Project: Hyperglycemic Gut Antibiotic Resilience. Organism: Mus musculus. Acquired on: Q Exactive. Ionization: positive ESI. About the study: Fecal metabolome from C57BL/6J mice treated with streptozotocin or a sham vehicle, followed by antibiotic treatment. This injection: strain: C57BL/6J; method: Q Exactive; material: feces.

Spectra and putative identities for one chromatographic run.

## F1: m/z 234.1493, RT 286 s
(59.0494, 124) "C3H7O+"
(120.0807, 43) "C8H10N+"
(122.0603, 39) "C7H8NO+"
(133.0525, 36)
(137.0839, 52) "C8H11NO+•"
(147.0677, 46) "C9H9NO+•"
(148.0759, 261) "C9H10NO+"
(150.0916, 65) "C9H12NO+"
(162.0917, 45) "C10H12NO+"
(163.0997, 45) "C10H13NO+•"
(164.1071, 33) "C10H14NO+"
(173.0842, 49) "C11H11NO+•"
(176.1072, 179) "C11H14NO+"
(186.0914, 28) "C12H12NO+"
(188.1072, 118) "C12H14NO+"
(190.1229, 33) "C12H16NO+"
(192.1024, 28) "C11H14NO2+"
(192.1384, 222) "C12H18NO+"
(201.1152, 217) "C13H15NO+•"
(204.1026, 38) "C12H14NO2+"
(216.1386, 409) "C14H18NO+"
(234.1490, 1000) "C14H20NO2+ (precursor)"
Identity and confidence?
Ion formula C14H20NO2+; adduct and structure open.

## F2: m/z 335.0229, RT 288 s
(137.0235, 76) "C7H5O3+"
(199.0758, 106) "C13H11O2+"
(227.0708, 41) "C14H11O3+"
(255.0655, 1000) "C15H11O4+"
(335.0226, 184) "C15H11O7S+ (precursor)"
What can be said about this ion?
C15H11O7S+; most likely C15H10O7S as [M+H]+. No structure assigned. Class: Isoflavonoids.
Structure candidates for C15H10O7S [M+H]+, most likely first: 0.19 [3-(4-hydroxyphenyl)-4-oxochromen-7-yl] hydrogen sulfate, O=c1c(-c2ccc(O)cc2)coc2cc(OS(=O)(=O)O)ccc12 | 0.12 Daidzein 4'-sulfate, O=c1c(-c2ccc(OS(=O)(=O)O)cc2)coc2cc(O)ccc12 | 0.69 not listed

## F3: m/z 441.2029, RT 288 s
(89.0388, 43)
(117.0338, 194) "C8H5O+"
(145.0288, 582) "C9H5O2+"
(149.0601, 66) "C9H9O2+"
(177.0550, 1000) "C10H9O3+"
(265.1550, 312) "C14H21N2O3+"
Identity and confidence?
[M+H]+ of C24H28N2O6. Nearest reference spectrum Diferuloyl putrescine, COc1cc(C=CC(=O)NCCCCNC(=O)C=Cc2ccc(O)c(OC)c2)ccc1O; the fit is partial, so an isomer is as likely. (Benzenoids > Phenols)

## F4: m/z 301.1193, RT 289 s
(67.0544, 50) "C5H7+"
(72.0808, 50) "C4H10N+"
(148.0758, 58) "C9H10NO+"
(167.0725, 64)
(198.0782, 104) "C12H10N2O+•"
(199.1230, 74) "C13H15N2+"
(210.0913, 88) "C14H12NO+"
(211.0869, 81) "C13H11N2O+"
(212.0931, 109)
(213.1023, 139) "C13H13N2O+"
(225.0663, 68) "C13H9N2O2+"
(226.0736, 188) "C13H10N2O2+•"
(227.0816, 58) "C13H11N2O2+"
(227.1181, 302) "C14H15N2O+"
(239.0822, 62) "C14H11N2O2+"
(240.0895, 176) "C14H12N2O2+•"
(241.0975, 616) "C14H13N2O2+"
(255.1130, 1000) "C15H15N2O2+"
(258.0523, 50)
(283.1080, 722) "C16H15N2O3+"
(286.0469, 87)
(301.1183, 306) "C16H17N2O4+ (precursor)"
What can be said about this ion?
Ion formula C16H17N2O4+; adduct and structure open.

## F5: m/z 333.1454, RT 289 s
(67.0545, 65) "C5H7+"
(70.0653, 183) "C4H8N+"
(84.0809, 56) "C5H10N+"
(91.0544, 58) "C7H7+"
(116.0708, 275) "C5H10NO2+"
(120.0809, 157) "C8H10N+"
(198.0781, 115) "C12H10N2O+•"
(212.0933, 103)
(213.1026, 165) "C13H13N2O+"
(225.0661, 83)
(226.0740, 328) "C13H10N2O2+•"
(227.1176, 93) "C14H15N2O+"
(229.0970, 135) "C13H13N2O2+"
(240.0898, 167) "C14H12N2O2+•"
(241.0973, 860) "C14H13N2O2+"
(255.1128, 441) "C15H15N2O2+"
(256.0968, 262) "C15H14NO3+"
(283.1081, 1000) "C16H15N2O3+"
(284.0910, 95) "C16H14NO4+"
(301.1186, 371) "C16H17N2O4+"
(315.1342, 290) "C17H19N2O4+"
(316.1179, 75) "C17H18NO5+"
What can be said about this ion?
C17H21N2O5+; most likely C17H20N2O5 as [M+H]+. No structure assigned.

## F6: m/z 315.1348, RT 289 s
(69.0700, 324) "C5H9+"
(79.0543, 189) "C6H7+"
(81.0700, 339) "C6H9+"
(93.0701, 240) "C7H9+"
(105.0699, 193) "C8H9+"
(121.1015, 383) "C9H13+"
(139.1122, 340) "C9H15O+"
(203.1280, 617)
(212.0944, 298) "C13H12N2O+•"
(213.1027, 231) "C13H13N2O+"
(226.0738, 423) "C13H10N2O2+•"
(227.1178, 621) "C14H15N2O+"
(229.0981, 188) "C13H13N2O2+"
(240.0895, 223) "C14H12N2O2+•"
(241.0975, 931) "C14H13N2O2+"
(255.1133, 750) "C15H15N2O2+"
(259.1903, 287)
(269.1284, 237) "C16H17N2O2+"
(283.1079, 1000) "C16H15N2O3+"
(287.1398, 185) "C16H19N2O3+"
(297.1226, 251) "C17H17N2O3+"
(315.1335, 311) "C17H19N2O4+ (precursor)"
What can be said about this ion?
Ion formula C17H19N2O4+; adduct and structure open.

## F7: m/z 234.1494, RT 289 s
(59.0494, 118) "C3H7O+"
(86.0966, 37) "C5H12N+"
(120.0812, 41) "C8H10N+"
(122.0604, 47) "C7H8NO+"
(133.0521, 28)
(137.0837, 54) "C8H11NO+•"
(147.0679, 55) "C9H9NO+•"
(148.0759, 258) "C9H10NO+"
(150.0914, 86) "C9H12NO+"
(162.0918, 39) "C10H12NO+"
(163.0991, 51) "C10H13NO+•"
(164.1069, 39) "C10H14NO+"
(173.0837, 55) "C11H11NO+•"
(176.1073, 179) "C11H14NO+"
(188.1070, 129) "C12H14NO+"
(190.1232, 26) "C12H16NO+"
(192.1023, 30) "C11H14NO2+"
(192.1386, 195) "C12H18NO+"
(201.1152, 154) "C13H15NO+•"
(204.1018, 47) "C12H14NO2+"
(216.1386, 333) "C14H18NO+"
(234.1490, 1000) "C14H20NO2+ (precursor)"
Identity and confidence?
Ion formula C14H20NO2+; adduct and structure open.

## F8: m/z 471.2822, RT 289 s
(69.0700, 62) "C5H9+"
(70.0652, 46) "C4H8N+"
(86.0965, 1000) "C5H12N+"
(116.0707, 75) "C5H10NO2+"
(225.1234, 111) "C11H17N2O3+"
(243.1340, 148) "C11H19N2O4+"
(356.2186, 56) "C17H30N3O5+"
Best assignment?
C22H39N4O7+; most likely C22H38N4O7 as [M+H]+. No structure assigned.

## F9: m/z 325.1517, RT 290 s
(55.0545, 55) "C4H7+"
(67.0543, 62) "C5H7+"
(69.0699, 66) "C5H9+"
(70.0653, 612) "C4H8N+"
(71.0492, 104) "C4H7O+"
(74.0236, 48) "C2H4NO2+"
(79.0541, 53) "C6H7+"
(81.0700, 91) "C6H9+"
(84.0807, 75) "C5H10N+"
(86.0964, 55) "C5H12N+"
(91.0543, 69) "C7H7+"
(93.0700, 63) "C7H9+"
(95.0856, 80) "C7H11+"
(105.0702, 52) "C8H9+"
(116.0708, 190) "C5H10NO2+"
(158.0815, 89) "C7H12NO3+"
(168.0780, 90)
(220.1083, 1000) "C11H14N3O2+"
(247.1189, 53) "C12H15N4O2+"
(265.1292, 139) "C12H17N4O3+"
(307.1395, 234) "C14H19N4O4+"
(325.1508, 668) "C14H21N4O5+ (precursor)"
Best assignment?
C14H21N4O5+; most likely C14H20N4O5 as [M+H]+. No structure assigned. Class: Carboxylic acids and derivatives.

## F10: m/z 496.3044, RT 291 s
(60.0810, 73) "C3H10N+"
(86.0965, 392) "C5H12N+"
(104.1071, 241) "C5H14NO+"
(125.0000, 226) "C2H6O4P+"
(184.0736, 1000) "C5H15NO4P+"
(478.2966, 67)
Best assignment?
[M+H]+ of PC 15:0, C23H46NO8P.

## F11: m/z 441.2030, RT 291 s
(89.0387, 52)
(117.0337, 202) "C8H5O+"
(145.0286, 591) "C9H5O2+"
(149.0601, 59) "C9H9O2+"
(177.0549, 1000) "C10H9O3+"
(265.1548, 316) "C14H21N2O3+"
(441.2028, 46) "C24H29N2O6+ (precursor)"
Annotation?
Formula C24H28N2O6, ion [M+H]+. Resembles Diferuloyl putrescine (COc1cc(C=CC(=O)NCCCCNC(=O)C=Cc2ccc(O)c(OC)c2)ccc1O) but not peak for peak; possibly an isomer. Compound class: Benzenoids / Phenols.

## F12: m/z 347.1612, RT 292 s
(67.0544, 65) "C5H7+"
(79.0543, 65) "C6H7+"
(81.0699, 131) "C6H9+"
(91.0544, 53) "C7H7+"
(93.0700, 72) "C7H9+"
(109.0650, 71) "C7H9O+"
(154.0868, 95) "C8H12NO2+"
(199.1232, 80) "C13H15N2+"
(210.0924, 81) "C14H12NO+"
(225.0793, 102) "C14H11NO2+•"
(227.0815, 59) "C13H11N2O2+"
(227.1181, 317) "C14H15N2O+"
(238.0865, 59) "C15H12NO2+"
(239.0822, 67)
(240.0891, 298) "C14H12N2O2+•"
(255.1129, 1000) "C15H15N2O2+"
(269.1290, 126) "C16H17N2O2+"
(275.2010, 55)
(297.1236, 835) "C17H17N2O3+"
(315.1344, 152) "C17H19N2O4+"
(329.1497, 153) "C18H21N2O4+"
(347.1583, 167) "C18H23N2O5+ (precursor)"
Which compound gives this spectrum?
C18H23N2O5+; most likely C18H22N2O5 as [M+H]+. No structure assigned.

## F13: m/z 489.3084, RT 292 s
(69.0700, 66) "C5H9+"
(70.0653, 89) "C4H8N+"
(86.0965, 1000) "C5H12N+"
(116.0708, 265) "C5H10NO2+"
(120.0810, 729) "C8H10N+"
(229.1549, 195) "C11H21N2O3+"
(233.1650, 309) "C14H21N2O+"
(261.1599, 453) "C15H21N2O2+"
(374.2438, 81) "C21H32N3O3+"
What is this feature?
C26H41N4O5+; most likely C26H40N4O5 as [M+H]+. No structure assigned. Class: Polypeptides.
Structure candidates for C26H40N4O5 [M+H]+, most likely first: 0.09 CCC(C)C(N)C(=O)NC(Cc1ccccc1)C(=O)NC(C(=O)N1CCCC1C(=O)O)C(C)CC (in silico) | 0.03 CCC(C)C(N)C(=O)NC(Cc1ccccc1)C(=O)NC(CC(C)C)C(=O)N1CCCC1C(=O)O (in silico) | 0.03 CCC(C)C(NC(=O)C(Cc1ccccc1)NC(=O)C(N)CC(C)C)C(=O)N1CCCC1C(=O)O (in silico) | 0.85 not listed

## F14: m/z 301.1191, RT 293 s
(72.0808, 148) "C4H10N+"
(86.0966, 120)
(148.0763, 59) "C9H10NO+"
(184.0995, 58)
(198.0785, 125) "C12H10N2O+•"
(199.1230, 93) "C13H15N2+"
(210.0920, 107) "C14H12NO+"
(211.0869, 88) "C13H11N2O+"
(212.0936, 146)
(213.1029, 148) "C13H13N2O+"
(225.0662, 69) "C13H9N2O2+"
(226.0730, 163) "C13H10N2O2+•"
(227.0812, 67) "C13H11N2O2+"
(227.1183, 235) "C14H15N2O+"
(229.0967, 55) "C13H13N2O2+"
(240.0896, 152) "C14H12N2O2+•"
(241.0973, 557) "C14H13N2O2+"
(255.1128, 1000) "C15H15N2O2+"
(258.0519, 61)
(283.1080, 685) "C16H15N2O3+"
(286.0466, 120)
(301.1188, 295) "C16H17N2O4+ (precursor)"
Best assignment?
Ion formula C16H17N2O4+; adduct and structure open.

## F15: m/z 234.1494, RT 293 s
(59.0494, 123) "C3H7O+"
(86.0966, 59) "C5H12N+"
(109.0524, 30)
(120.0807, 44) "C8H10N+"
(122.0606, 69) "C7H8NO+"
(133.0525, 43) "C8H7NO+•"
(137.0837, 72) "C8H11NO+•"
(147.0681, 51) "C9H9NO+•"
(148.0759, 261) "C9H10NO+"
(150.0917, 86) "C9H12NO+"
(162.0913, 45) "C10H12NO+"
(163.0994, 47) "C10H13NO+•"
(164.1075, 35) "C10H14NO+"
(173.0838, 51) "C11H11NO+•"
(176.1074, 138) "C11H14NO+"
(188.1073, 132) "C12H14NO+"
(192.1023, 42) "C11H14NO2+"
(192.1386, 209) "C12H18NO+"
(201.1153, 139) "C13H15NO+•"
(204.1018, 32) "C12H14NO2+"
(216.1385, 342) "C14H18NO+"
(234.1490, 1000) "C14H20NO2+ (precursor)"
Annotation?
Ion formula C14H20NO2+; adduct and structure open.

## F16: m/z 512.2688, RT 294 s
(119.0858, 83) "C9H11+"
(126.0222, 290) "C2H8NO3S+"
(143.0857, 45) "C11H11+"
(157.1013, 72) "C12H13+"
(169.1013, 44) "C13H13+"
(171.1170, 43) "C13H15+"
(183.1171, 53) "C14H15+"
(185.1325, 41) "C14H17+"
(194.1094, 82)
(199.1484, 67) "C15H19+"
(209.1327, 1000) "C16H17+"
(227.1432, 79) "C16H19O+"
(315.2109, 76) "C24H27+"
(333.2214, 252) "C24H29O+"
(351.2317, 308) "C24H31O2+"
(458.2356, 62) "C26H36NO4S+"
(476.2468, 357) "C26H38NO5S+"
What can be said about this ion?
Ion formula C26H42NO7S+; adduct and structure open. Class: Steroids and steroid derivatives.

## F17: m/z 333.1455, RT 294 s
(67.0544, 130) "C5H7+"
(70.0653, 262) "C4H8N+"
(79.0543, 98) "C6H7+"
(81.0699, 137) "C6H9+"
(84.0810, 98) "C5H10N+"
(116.0708, 534) "C5H10NO2+"
(120.0811, 281) "C8H10N+"
(209.1327, 185) "C16H17+"
(210.0916, 122) "C14H12NO+"
(212.0943, 96)
(213.1020, 129) "C13H13N2O+"
(226.0735, 155) "C13H10N2O2+•"
(227.1186, 160) "C14H15N2O+"
(240.0888, 183) "C14H12N2O2+•"
(241.0974, 450) "C14H13N2O2+"
(255.1129, 942) "C15H15N2O2+"
(256.0966, 334) "C15H14NO3+"
(283.1079, 1000) "C16H15N2O3+"
(284.0919, 101) "C16H14NO4+"
(301.1187, 375) "C16H17N2O4+"
(315.1342, 373) "C17H19N2O4+"
(316.1181, 275) "C17H18NO5+"
What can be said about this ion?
C17H21N2O5+; most likely C17H20N2O5 as [M+H]+. No structure assigned.

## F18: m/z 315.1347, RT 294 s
(67.0544, 78) "C5H7+"
(69.0701, 119) "C5H9+"
(81.0702, 110) "C6H9+"
(93.0700, 76) "C7H9+"
(121.1012, 121) "C9H13+"
(139.1123, 117) "C9H15O+"
(153.0547, 64) "C8H9O3+"
(182.0966, 62) "C13H12N+"
(199.1239, 66) "C13H15N2+"
(203.1280, 217)
(210.0914, 130) "C14H12NO+"
(211.0868, 84) "C13H11N2O+"
(212.0935, 109)
(227.0818, 77) "C13H11N2O2+"
(227.1178, 248) "C14H15N2O+"
(239.0820, 86) "C14H11N2O2+"
(240.0891, 216) "C14H12N2O2+•"
(241.0974, 141) "C14H13N2O2+"
(255.1130, 1000) "C15H15N2O2+"
(259.1907, 83)
(283.1078, 534) "C16H15N2O3+"
(315.1326, 158) "C17H19N2O4+ (precursor)"
Identity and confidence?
Ion formula C17H19N2O4+; adduct and structure open.

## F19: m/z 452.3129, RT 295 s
(83.0605, 128) "C4H7N2+"
(93.0448, 72) "C5H5N2+"
(95.0605, 130) "C5H7N2+"
(110.0715, 1000) "C5H8N3+"
(112.0871, 43) "C5H10N3+"
(156.0770, 168) "C6H10N3O2+"
(406.3073, 94) "C23H40N3O3+"
(452.3123, 798) "C24H42N3O5+ (precursor)"
What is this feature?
C24H42N3O5+; most likely C24H41N3O5 as [M+H]+. No structure assigned. Class: Carboxylic acids and derivatives.
Structure candidates for C24H41N3O5 [M+H]+, most likely first: 0.09 O=C(O)CCCCCCCCCCCCCCCCC(=O)NC(Cc1cnc[nH]1)C(=O)O (in silico) | 0.05 O=C(CCCCCCCC1OC1CCCCCCCCO)NC(Cc1cnc[nH]1)C(=O)O (in silico) | 0.86 not listed

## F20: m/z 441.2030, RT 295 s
(89.0386, 47)
(117.0337, 208) "C8H5O+"
(145.0286, 564) "C9H5O2+"
(149.0600, 57) "C9H9O2+"
(177.0549, 1000) "C10H9O3+"
(265.1548, 324) "C14H21N2O3+"
(441.2021, 43) "C24H29N2O6+ (precursor)"
What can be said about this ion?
C24H28N2O6, [M+H]+: Diferuloyl putrescine or an isomer (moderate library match). COc1cc(C=CC(=O)NCCCCNC(=O)C=Cc2ccc(O)c(OC)c2)ccc1O. (Benzenoids > Phenols)
